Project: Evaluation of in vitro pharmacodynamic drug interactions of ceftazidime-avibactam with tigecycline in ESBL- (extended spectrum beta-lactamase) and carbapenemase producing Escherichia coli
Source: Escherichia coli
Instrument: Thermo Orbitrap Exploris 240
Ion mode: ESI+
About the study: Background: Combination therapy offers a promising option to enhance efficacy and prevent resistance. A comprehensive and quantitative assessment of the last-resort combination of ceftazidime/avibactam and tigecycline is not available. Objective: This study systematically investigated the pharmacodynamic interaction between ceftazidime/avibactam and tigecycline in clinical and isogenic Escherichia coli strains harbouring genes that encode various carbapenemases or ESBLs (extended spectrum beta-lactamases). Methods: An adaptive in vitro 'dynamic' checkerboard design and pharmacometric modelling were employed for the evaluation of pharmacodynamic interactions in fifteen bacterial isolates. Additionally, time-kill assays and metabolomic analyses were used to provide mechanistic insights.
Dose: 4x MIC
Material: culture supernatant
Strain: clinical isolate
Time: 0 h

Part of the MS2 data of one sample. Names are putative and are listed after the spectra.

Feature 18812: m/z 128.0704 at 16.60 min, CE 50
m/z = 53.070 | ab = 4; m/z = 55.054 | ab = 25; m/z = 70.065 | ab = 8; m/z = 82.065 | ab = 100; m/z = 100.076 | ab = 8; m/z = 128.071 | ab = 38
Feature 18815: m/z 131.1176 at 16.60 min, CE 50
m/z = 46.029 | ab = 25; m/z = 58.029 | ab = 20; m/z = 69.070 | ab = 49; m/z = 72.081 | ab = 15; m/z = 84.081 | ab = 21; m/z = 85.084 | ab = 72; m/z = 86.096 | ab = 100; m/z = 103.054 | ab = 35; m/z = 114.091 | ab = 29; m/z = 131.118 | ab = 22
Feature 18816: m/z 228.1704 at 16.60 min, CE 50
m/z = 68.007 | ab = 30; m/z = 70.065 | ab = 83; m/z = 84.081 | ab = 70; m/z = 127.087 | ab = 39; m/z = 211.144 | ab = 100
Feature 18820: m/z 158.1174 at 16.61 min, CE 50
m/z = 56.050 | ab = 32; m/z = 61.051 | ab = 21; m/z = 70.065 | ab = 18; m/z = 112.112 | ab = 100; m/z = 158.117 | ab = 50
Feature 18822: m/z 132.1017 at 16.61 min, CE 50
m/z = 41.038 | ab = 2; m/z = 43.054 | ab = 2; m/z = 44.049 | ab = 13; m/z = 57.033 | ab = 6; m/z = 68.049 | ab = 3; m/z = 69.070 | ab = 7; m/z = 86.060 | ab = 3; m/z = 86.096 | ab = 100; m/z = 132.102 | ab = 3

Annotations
18812 (128.0704): Ion formula C6H10NO2+; adduct and structure open.
Fragment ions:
  128.071 C6H10NO2+ precursor
  100.076 C5H10NO+ (CO lost)
  82.065 C5H8N+ (CH2O2 lost)
  70.065 C4H8N+ (C2H2O2 lost)
  55.054 C4H7+ (C2H3NO2 lost)
Candidates, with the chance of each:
  O=C(O)C1=NCCCC1 as [M+H]+ 31%
  Isoguvacine, O=C(O)C1=CCNCC1 as [M+H]+ 7%
  O=C(O)C1CCC(O)CN1 as [M+H-H2O]+ 4%
  4-Methylene-proline, C=C1CNC(C(=O)O)C1 as [M+H]+ 4%
  not listed 54%
18815 (131.1176): Ion C6H15N2O+, likely [M+H]+ of C6H14N2O; structure open. (p = 0.96).
Fragment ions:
  131.118 C6H15N2O+ precursor
  114.091 C6H12NO+ (NH3 lost)
  86.096 C5H12N+ (CH3NO lost)
  84.081 C5H10N+ (CH5NO lost)
  72.081 C4H10N+ (C2H5NO lost)
  69.070 C5H9+ (CH6N2O lost)
  58.029 C2H4NO+ (C4H11N lost)
  46.029 CH4NO+ (C5H11N lost)
Candidates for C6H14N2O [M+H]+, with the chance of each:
  N-(5-aminopentyl)formamide, NCCCCCNC=O 45%
  not listed 55%
18816 (228.1704): Ion formula C11H22N3O2+; adduct and structure open. (p = 0.97).
Fragment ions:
  211.144 C11H19N2O2+ (NH3 lost)
  127.087 C6H11N2O+
  84.081 C5H10N+
  70.065 C4H8N+
18820 (158.1174): Ion C8H16NO2+, likely [M+H]+ of C8H15NO2; structure open.
Fragment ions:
  158.117 C8H16NO2+ precursor
  112.112 C7H14N+ (CH2O2 lost)
  70.065 C4H8N+ (C4H8O2 lost)
  56.050 C3H6N+
Candidates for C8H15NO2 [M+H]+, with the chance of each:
  4,4-dimethylpiperidine-2-carboxylic acid, CC1(C)CCNC(C(=O)O)C1 10%
  5,5-dimethylpiperidinium-2-carboxylate, CC1(C)CCC(C(=O)O)NC1 4%
  not listed 86%
18822 (132.1017): C6H13NO2, [M+H]+: Leucine or an isomer (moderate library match). CC(C)CC(N)C(=O)O The isomer Norleucine (CCCCC(N)C(=O)O) fits about as well.
Fragment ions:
  132.102 C6H14NO2+ precursor
  86.096 C5H12N+ (CH2O2 lost)
  69.070 C5H9+ (CH5NO2 lost)
  44.049 C2H6N+ (C4H8O2 lost)
  43.054 C3H7+ (C3H7NO2 lost)
  41.038 C3H5+ (C3H9NO2 lost)
